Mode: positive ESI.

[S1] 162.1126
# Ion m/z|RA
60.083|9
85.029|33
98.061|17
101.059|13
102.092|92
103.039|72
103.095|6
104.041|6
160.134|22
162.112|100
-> The ion is C7H16NO3+. RT = 0.3 min.
Assigned peaks: 162.112 precursor; 103.039 C4H7O3+ loss of C3H9N; 102.092 C5H12NO+ loss of C2H4O2; 101.059 C5H9O2+ loss of C2H7NO; 85.029 C4H5O2+ loss of C3H11NO

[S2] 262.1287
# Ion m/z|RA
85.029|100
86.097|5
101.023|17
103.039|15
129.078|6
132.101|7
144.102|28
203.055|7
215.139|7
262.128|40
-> Fragments are those of a acylcarnitine. Mass fits CAR 4:1;O2, C11H19NO6, as [M+H]+. RT = 0.3 min.
Assigned peaks: 262.128 precursor; 203.055 C8H11O6+ loss of C3H9N; 144.102 C7H14NO2+; 132.101 C6H14NO2+; 103.039 C4H7O3+; 101.023 C4H5O3+; 86.097 C5H12N+; 85.029 C4H5O2+

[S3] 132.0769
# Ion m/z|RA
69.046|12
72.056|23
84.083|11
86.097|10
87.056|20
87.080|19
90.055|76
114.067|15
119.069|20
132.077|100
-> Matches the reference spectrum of Creatine. Formula C4H9N3O2, ion [M+H]+, structure CN(CC(=O)O)C(=N)N. A positional isomer or stereoisomer could give the same spectrum. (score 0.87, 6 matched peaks). RT = 0.3 min.
Assigned peaks: 132.077 precursor; 90.055 C3H8NO2+ loss of CH2N2; 87.056 C3H7N2O+ loss of CH3NO

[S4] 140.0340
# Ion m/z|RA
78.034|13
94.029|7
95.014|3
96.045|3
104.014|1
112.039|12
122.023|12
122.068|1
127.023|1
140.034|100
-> Level 2: 6-hydroxynicotinate | C6H5NO3 | [M+H]+ | O=C(O)c1ccc(O)nc1. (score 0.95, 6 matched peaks). RT = 0.4 min.
Assigned peaks: 140.034 precursor; 122.023 C6H4NO2+ loss of H2O; 112.039 C5H6NO2+ loss of CO; 96.045 C5H6NO+ loss of CO2; 95.014 C5H3O2+ loss of CH3NO; 94.029 C5H4NO+ loss of CH2O2; 78.034 C5H4N+ loss of CH2O3

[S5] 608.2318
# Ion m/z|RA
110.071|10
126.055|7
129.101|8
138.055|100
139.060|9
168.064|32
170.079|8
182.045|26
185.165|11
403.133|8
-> The ion is C24H38N3O15+. RT = 0.4 min.
Assigned peaks: 185.165 C10H21N2O+; 182.045 C8H8NO4+; 138.055 C7H8NO2+; 126.055 C6H8NO2+; 110.071 C5H8N3+

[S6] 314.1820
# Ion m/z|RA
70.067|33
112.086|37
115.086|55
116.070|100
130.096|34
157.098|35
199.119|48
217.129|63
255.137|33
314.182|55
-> C13H24N5O4+; most likely C13H23N5O4 as [M+H]+. No structure assigned. Likely class: Polypeptides. RT = 0.4 min.
Assigned peaks: 314.182 precursor; 217.129 C8H17N4O3+ loss of C5H7NO; 199.119 C8H15N4O2+; 157.098 C7H13N2O2+; 116.070 C5H10NO2+; 115.086 C5H11N2O+; 112.086 C5H10N3+
Possible structures for C13H23N5O4 [M+H]+ (probability): CC(=O)NC(CCCNC(=N)N)C(=O)N1CCCC1C(=O)O (in silico) (0.21); none of these (0.79)

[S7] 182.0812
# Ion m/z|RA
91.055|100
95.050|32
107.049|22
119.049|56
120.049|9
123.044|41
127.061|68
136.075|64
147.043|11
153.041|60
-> The ion is C9H12NO3+. Likely class: Carboxylic acids and derivatives. RT = 0.3 min.
Assigned peaks: 123.044 C7H7O2+ loss of C2H5NO; 119.049 C8H7O+ loss of CH5NO2; 107.049 C7H7O+ loss of C2H5NO2; 95.050 C6H7O+ loss of C3H5NO2; 91.055 C7H7+ loss of C2H5NO3

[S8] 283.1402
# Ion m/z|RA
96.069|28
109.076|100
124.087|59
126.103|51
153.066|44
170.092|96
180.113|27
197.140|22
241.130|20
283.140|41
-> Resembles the [M+H]+ spectrum of Anserine (Cn1cncc1CC(NC(=O)CCN)C(=O)O, m/z 241.1295); the precursor differs by +C2H2O. So [M+H]+ of C12H18N4O4. The link is tentative. RT = 0.3 min.
Assigned peaks: 283.140 precursor; 241.130 C10H17N4O3+ loss of C2H2O; 197.140 C9H17N4O+ loss of C3H2O3; 180.113 C9H14N3O+; 170.092 C7H12N3O2+; 153.066 C7H9N2O2+; 126.103 C6H12N3+; 124.087 C6H10N3+; 109.076 C6H9N2+

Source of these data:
Source given for the study: food metagenome
Instrument: maXis
Method: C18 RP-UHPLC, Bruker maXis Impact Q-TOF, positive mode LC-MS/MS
Material: food and beverage
Extract: ethanol
Project: Global Foodomics dataset 3500
